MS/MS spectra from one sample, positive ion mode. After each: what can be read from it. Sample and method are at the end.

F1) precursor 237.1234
large, > 50 %	201.1024 [C12H13N2O+ (2 H2O lost)] / 219.1130 [C12H15N2O2+ (H2O lost)] / 237.1244 [C12H17N2O3+ (precursor)]
medium, 15–50 %	173.1076 [C11H13N2+ (CH2O2 + H2O lost)] / 175.1232 [C11H15N2+ (CH2O3 lost)] / 191.1183 [C11H15N2O+ (CH2O2 lost)]
small, ≤ 15 %	79.0530 / 81.0435 / 81.0686 / 95.0842 / 146.0964 [C10H12N+ (C2H5NO3 lost)] / 150.0914 / 163.1230 [C10H15N2+ (C2H2O3 lost)] / 191.0709 / 192.1019 / 196.0967 [C10H14NO3+ (C2H3N lost)] / 197.0810 / 202.1062 / 218.0896 / 219.0657 / 220.1163
-> Likely formula C12H16N2O3 ([M+H]+, ion C12H17N2O3+). (p = 0.74). Elutes at 2.0 min.

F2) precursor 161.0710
large, > 50 %	118.0652 [C8H8N+ (HNCO lost)] / 144.0445 [C9H6NO+ (NH3 lost)] / 161.0711 [C9H9N2O+ (precursor)]
medium, 15–50 %	105.0700 [C8H9+ (CN2O lost)] / 133.0649
small, ≤ 15 %	57.0702 / 69.0700 / 72.0808 / 79.0543 / 84.9597 / 86.0964 / 91.0543 [C7H7+ (C2H2N2O lost)] / 93.0700 / 100.0758 / 100.1122 / 102.9701 / 113.9639 / 114.0915 / 115.0543 / 117.0698 / 118.1228 / 119.0495 / 119.0685 / 119.0855 / 120.0447 [C7H6NO+ (C2H3N lost)] / 120.0808 / 132.0445 / 132.0809 / 133.1013 / 134.0599 [C8H8NO+ (HCN lost)] / 138.0344 / 145.0482
-> Likely formula C9H8N2O ([M+H]+, ion C9H9N2O+). (p = 0.96). Elutes at 2.0 min.

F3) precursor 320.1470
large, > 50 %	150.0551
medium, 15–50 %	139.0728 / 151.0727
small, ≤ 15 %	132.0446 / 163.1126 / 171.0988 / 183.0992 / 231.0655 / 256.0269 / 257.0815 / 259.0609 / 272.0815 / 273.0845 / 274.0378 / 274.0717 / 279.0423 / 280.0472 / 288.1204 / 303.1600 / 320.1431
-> No confident match or formula. Elutes at 2.3 min.

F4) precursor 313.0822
large, > 50 %	269.0922 [C15H13N2O3+ (CO2 lost)]
medium, 15–50 %	119.0605 [C7H7N2+]
small, ≤ 15 %	120.0444 / 151.0391 [C8H7O3+] / 176.0568 / 250.1099 / 270.0957 / 295.0706 [C16H11N2O4+ (H2O lost)] / 295.0960
-> Likely formula C16H12N2O5 ([M+H]+, ion C16H13N2O5+). (p = 0.87). Elutes at 2.4 min.

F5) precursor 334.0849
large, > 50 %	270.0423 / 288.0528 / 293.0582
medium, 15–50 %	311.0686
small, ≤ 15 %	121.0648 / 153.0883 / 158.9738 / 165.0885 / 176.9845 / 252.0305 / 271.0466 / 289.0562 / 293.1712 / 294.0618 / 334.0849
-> No confident match or formula. Elutes at 2.5 min.

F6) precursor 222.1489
large, > 50 %	204.1383 [C13H18NO+ (H2O lost)] / 222.1496 [C13H20NO2+ (precursor)]
medium, 15–50 %	163.1230
small, ≤ 15 %	147.0441 / 149.0234 / 149.0598 / 176.1433 [C12H18N+ (CH2O2 lost)] / 205.0852 / 205.1417
-> Ion formula C13H20NO2+; adduct and structure open. (p = 0.99). Elutes at 2.7 min.

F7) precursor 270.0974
large, > 50 %	120.0444 [C7H6NO+] / 138.0550 [C7H8NO2+]
medium, 15–50 %	57.0338 [C3H5O+] / 73.0285 [C3H5O2+] / 115.0866 / 133.0496 [C5H9O4+] / 216.0656 [C12H10NO3+ (3 H2O lost)] / 234.0763 [C12H12NO4+ (2 H2O lost)]
small, ≤ 15 %	55.0182 [C3H3O+] / 61.0287 [C2H5O2+] / 69.0336 [C4H5O+] / 70.0652 [C4H8N+] / 81.0699 [C6H9+] / 85.0284 [C4H5O2+] / 86.0965 [C5H12N+] / 87.0441 [C4H7O2+] / 95.0855 [C7H11+] / 97.0285 [C5H5O2+] / 103.0390 [C4H7O3+] / 109.1011 [C8H13+] / 115.0391 [C5H7O3+] / 121.0479 / 123.1169 [C9H15+] / 128.1071 / 139.0585 / 162.0551 [C9H8NO2+] / 177.1272 / 180.1021 [C10H14NO2+ (C2H2O4 lost)] / 193.1226 / 198.0550 [C12H8NO2+ (H8O4 lost)] / 208.0968 [C11H14NO3+ (CH2O3 lost)] / 209.1290 / 223.1445 / 233.1534 / 241.1548 / 251.1641
-> Likely formula C12H15NO6 ([M+H]+, ion C12H16NO6+). (p = 0.97). Elutes at 2.7 min.
Candidates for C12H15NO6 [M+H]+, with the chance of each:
- O=C(O)c1ccccc1NC1OC(CO)C(O)C1O (0.08)
- 2-[(3,4,5-trihydroxyoxan-2-yl)amino]benzoic acid, O=C(O)c1ccccc1NC1OCC(O)C(O)C1O (0.06)
- not listed (0.86)

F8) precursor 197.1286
large, > 50 %	152.1069 [C9H14NO+ (CH3NO lost)] / 197.1284 [C10H17N2O2+ (precursor)]
medium, 15–50 %	169.1334 [C9H17N2O+ (CO lost)]
small, ≤ 15 %	96.0808 / 124.1121 [C8H14N+ (C2H3NO2 lost)] / 125.0233 / 136.1120 / 139.0391 / 140.0580 [C6H8N2O2+•] / 141.0660 / 142.0499 / 153.0910 [C9H13O2+ (CH4N2 lost)] / 153.1102 / 153.1385 [C9H17N2+ (CO2 lost)] / 180.1019 [C10H14NO2+ (NH3 lost)] / 181.0858
-> Ion formula C10H17N2O2+; adduct and structure open. (p = 1.00). Elutes at 2.7 min.

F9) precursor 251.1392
large, > 50 %	215.1178 [C13H15N2O+ (2 H2O lost)] / 233.1284 [C13H17N2O2+ (H2O lost)] / 251.1389 [C13H19N2O3+ (precursor)]
medium, 15–50 %	81.0447 [C4H5N2+] / 187.1230 [C12H15N2+ (CH2O2 + H2O lost)] / 189.1386 [C12H17N2+ (CH2O3 lost)] / 207.0651
small, ≤ 15 %	95.0604 [C5H7N2+] / 102.0914 / 107.0603 [C6H7N2+] / 119.0603 / 135.0552 / 161.0596 [C10H9O2+ (C3H10N2O lost)] / 205.1337 [C12H17N2O+ (CH2O2 lost)] / 211.1441 / 216.1212 / 234.1316
-> Likely formula C13H18N2O3 ([M+H]+, ion C13H19N2O3+). (p = 0.82). Elutes at 2.7 min.

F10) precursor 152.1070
large, > 50 %	107.0855 [C8H11+ (CH3NO lost)] / 124.1121 [C8H14N+ (CO lost)] / 152.1069 [C9H14NO+ (precursor)]
medium, 15–50 %	96.0807 [C6H10N+ (C3H4O lost)] / 110.0600 [C6H8NO+ (C3H6 lost)] / 111.0440 / 125.0597
small, ≤ 15 %	65.0387 [C5H5+ (C4H9NO lost)] / 67.0543 / 69.0700 / 79.0542 [C6H7+ (C3H7NO lost)] / 81.0699 / 82.0651 / 83.0491 [C5H7O+ (C4H7N lost)] / 91.0542 [C7H7+ (C2H7NO lost)] / 93.0335 [C6H5O+ (C3H9N lost)] / 93.0699 [C7H9+ (C2H5NO lost)] / 95.0730 / 97.0649 [C6H9O+ (C3H5N lost)] / 97.0761 / 105.0699 [C8H9+ (CH5NO lost)] / 108.0889 / 109.0648 [C7H9O+ (C2H5N lost)] / 109.0887 / 109.1007 / 110.0966 [C7H12N+ (C2H2O lost)] / 111.0804 [C7H11O+ (C2H3N lost)] / 125.1154 / 134.0962 / 135.0804 [C9H11O+ (NH3 lost)] / 136.1121 / 137.0836
-> Ion formula C9H14NO+; adduct and structure open. (p = 1.00) Possibly an in-source product of F8. Elutes at 2.8 min.

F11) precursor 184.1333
large, > 50 %	123.1168 [C9H15+ (CH3NO2 lost)] / 166.1226 [C10H16NO+ (H2O lost)]
medium, 15–50 %	81.0699 [C6H9+] / 139.0753 [C8H11O2+ (C2H7N lost)] / 184.1330 [C10H18NO2+ (precursor)]
small, ≤ 15 %	67.0543 [C5H7+] / 84.9597 / 124.0473 / 124.1202 / 125.0597 [C7H9O2+ (C3H9N lost)] / 166.0860 / 167.0702 / 167.1260
-> Ion formula C10H18NO2+; adduct and structure open. (p = 1.00). Elutes at 2.8 min.

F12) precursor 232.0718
large, > 50 %	113.0346 [C4H5N2O2+] / 120.0444 [C7H6NO+] / 138.0550 [C7H8NO2+ (C4H2N2O lost)] / 214.0612 [C11H8N3O2+ (H2O lost)]
medium, 15–50 %	110.0600 / 190.0629
small, ≤ 15 %	69.0699 / 81.0699 / 86.0964 / 93.0700 / 95.0240 [C4H3N2O+] / 95.0856 / 105.0699 / 107.0854 / 121.0284 / 133.1013 / 136.0160 / 139.0585 / 145.1013 / 147.0552 [C8H7N2O+ (C3H3NO2 lost)] / 156.0293 / 177.0907 / 187.1482 / 191.0677 / 192.0600 / 204.0788 / 205.0855 / 215.0655 / 215.1426 / 232.0708 [C11H10N3O3+ (precursor)]
-> Likely formula C11H9N3O3 ([M+H]+, ion C11H10N3O3+). (p = 0.97). Elutes at 3.0 min.
Candidates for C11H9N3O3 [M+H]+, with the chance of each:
- 3-(1H-imidazole-5-carbonylamino)benzoic acid, O=C(O)c1cccc(NC(=O)c2cnc[nH]2)c1 (0.39)
- 4-(1H-imidazole-5-carbonylamino)benzoic acid, O=C(O)c1ccc(NC(=O)c2cnc[nH]2)cc1 (0.29)
- 2-(1H-imidazole-5-carbonylamino)benzoic acid, O=C(Nc1ccccc1C(=O)O)c1cnc[nH]1 (0.04)
- not listed (0.28)

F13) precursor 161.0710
large, > 50 %	161.0709 [C9H9N2O+ (precursor)]
medium, 15–50 %	133.0760 [C8H9N2+ (CO lost)]
small, ≤ 15 %	105.0699 [C8H9+ (CN2O lost)] / 106.0651 [C7H8N+ (C2HNO lost)] / 119.0856 / 120.0808 / 132.0682 / 133.1008 / 134.0601 / 134.0795
-> Likely formula C9H8N2O ([M+H]+, ion C9H9N2O+). (p = 0.96). Elutes at 3.0 min.
Candidates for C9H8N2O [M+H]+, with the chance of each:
- N-(1H-indol-3-yl)formamide, O=CNc1c[nH]c2ccccc12 (0.20)
- 4-(1,3-oxazol-5-yl)aniline, Nc1ccc(-c2cnco2)cc1 (0.04)
- not listed (0.76)

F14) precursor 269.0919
large, > 50 %	269.0923 [C15H13N2O3+ (precursor)]
small, ≤ 15 %	81.0699 / 92.0494 [C6H6N+] / 106.0526 / 110.0601 [C6H8NO+] / 119.0604 [C7H7N2+] / 126.0492 / 145.0394 [C8H5N2O+] / 151.0389 [C8H7O3+] / 163.0502 [C8H7N2O2+] / 172.0063 / 201.0551 [C12H9O3+ (C3H4N2 lost)] / 205.0972 / 223.0537 / 225.0546 [C14H9O3+ (CH4N2 lost)] / 233.1514 / 241.0978 [C14H13N2O2+ (CO lost)] / 242.0809 [C14H12NO3+ (HCN lost)] / 251.0815 [C15H11N2O2+ (H2O lost)] / 251.1406 / 252.0654 [C15H10NO3+ (NH3 lost)] / 254.1046
-> Likely formula C15H12N2O3 ([M+H]+, ion C15H13N2O3+). (p = 0.98). Elutes at 3.1 min.

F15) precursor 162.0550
large, > 50 %	118.0651 [C8H8N+ (CO2 lost)] / 162.0549 [C9H8NO2+ (precursor)]
small, ≤ 15 %	116.0496 / 119.0685 / 120.0444 [C7H6NO+ (C2H2O lost)] / 144.0444 [C9H6NO+ (H2O lost)]
-> Ion formula C9H8NO2+; adduct and structure open. (p = 1.00). Elutes at 3.1 min.
Candidates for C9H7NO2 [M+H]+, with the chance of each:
- Indole-3-carboxylic acid, O=C(O)c1c[nH]c2ccccc12 (0.30)
- not listed (0.70)

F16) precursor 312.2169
large, > 50 %	120.0808 [C8H10N+] / 312.2177 [C17H30NO4+ (precursor)]
medium, 15–50 %	166.0498 [C8H8NO3+] / 272.1540 / 281.1586 / 290.1639
small, ≤ 15 %	69.0700 [C5H9+] / 81.0335 [C5H5O+] / 81.0699 [C6H9+] / 93.0699 [C7H9+] / 95.0857 [C7H11+] / 105.0699 [C8H9+] / 107.0854 [C8H11+] / 109.1011 [C8H13+] / 119.0858 [C9H11+] / 121.1012 / 135.1166 / 144.0446 [C9H6NO+] / 145.1015 [C11H13+] / 147.1167 / 151.0729 / 159.0802 [C11H11O+] / 163.1479 [C12H19+] / 165.0423 / 166.0861 [C9H12NO2+] / 195.1170 [C15H15+] / 213.1275 [C15H17O+ (C2H13NO3 lost)] / 231.1371 [C15H19O2+ (C2H11NO2 lost)] / 249.1465 / 263.1479 / 267.0764 / 271.1281 / 293.2112 / 294.2115 / 295.0717 / 295.1108
-> Ion formula C17H30NO4+; adduct and structure open. (p = 0.95). Elutes at 3.2 min.

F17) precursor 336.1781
large, > 50 %	139.0728 [C6H12NaO2+] / 154.0500 [C7H8NO3+] / 210.1126 [C11H16NO3+]
medium, 15–50 %	127.0728 [C5H12NaO2+] / 336.1797 [C16H27NNaO5+ (precursor)]
small, ≤ 15 %	112.0394 [C5H6NO2+] / 121.0650 / 155.0536 / 168.0656 [C8H10NO3+] / 211.1160
-> Ion formula C16H27NNaO5+; adduct and structure open. Another ion of the same compound would help confirm this. (p = 0.95). Elutes at 3.3 min.

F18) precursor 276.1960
large, > 50 %	133.1012 / 217.1588 [C15H21O+ (C2H5NO lost)] / 235.1693 [C15H23O2+ (C2H3N lost)] / 276.1954 [C17H26NO2+ (precursor)]
medium, 15–50 %	107.0856 [C8H11+] / 151.1118 [C10H15O+] / 161.0961 [C11H13O+] / 173.1326 [C13H17+]
small, ≤ 15 %	60.0447 [C2H6NO+] / 83.0492 [C5H7O+] / 83.0855 [C6H11+] / 91.0542 [C7H7+] / 93.0699 [C7H9+] / 95.0855 [C7H11+] / 105.0699 [C8H9+] / 111.0805 [C7H11O+] / 119.0856 [C9H11+] / 121.1012 / 125.0962 [C8H13O+] / 143.0856 [C11H11+] / 147.1169 / 159.1169 [C12H15+] / 175.1482 [C13H19+] / 177.1275 [C12H17O+ (C5H9NO lost)] / 178.1224 [C11H16NO+ (C6H10O lost)] / 179.1067 [C11H15O2+ (C6H11N lost)] / 189.1638 [C14H21+ (C3H5NO2 lost)] / 192.1385 [C12H18NO+ (C5H8O lost)] / 199.1483 [C15H19+ (C2H7NO2 lost)] / 218.1621 / 231.0648 / 234.1851 [C15H24NO+ (C2H2O lost)] / 235.0961 / 236.1726 / 249.1575 / 259.0601
-> Ion formula C17H26NO2+; adduct and structure open. (p = 0.95). Elutes at 3.4 min.

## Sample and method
Sample origin: Alternaria
Acquired on: Q Exactive
Sample: extract: ethyl acetate; material: fungal culture extract; method: C18 reverse phase, positive ESI, Q Exactive; time: 3 weeks
Data set: Chemical and Genetic Fungal Diversity
Keywords: LCMS, ALTERNARIA
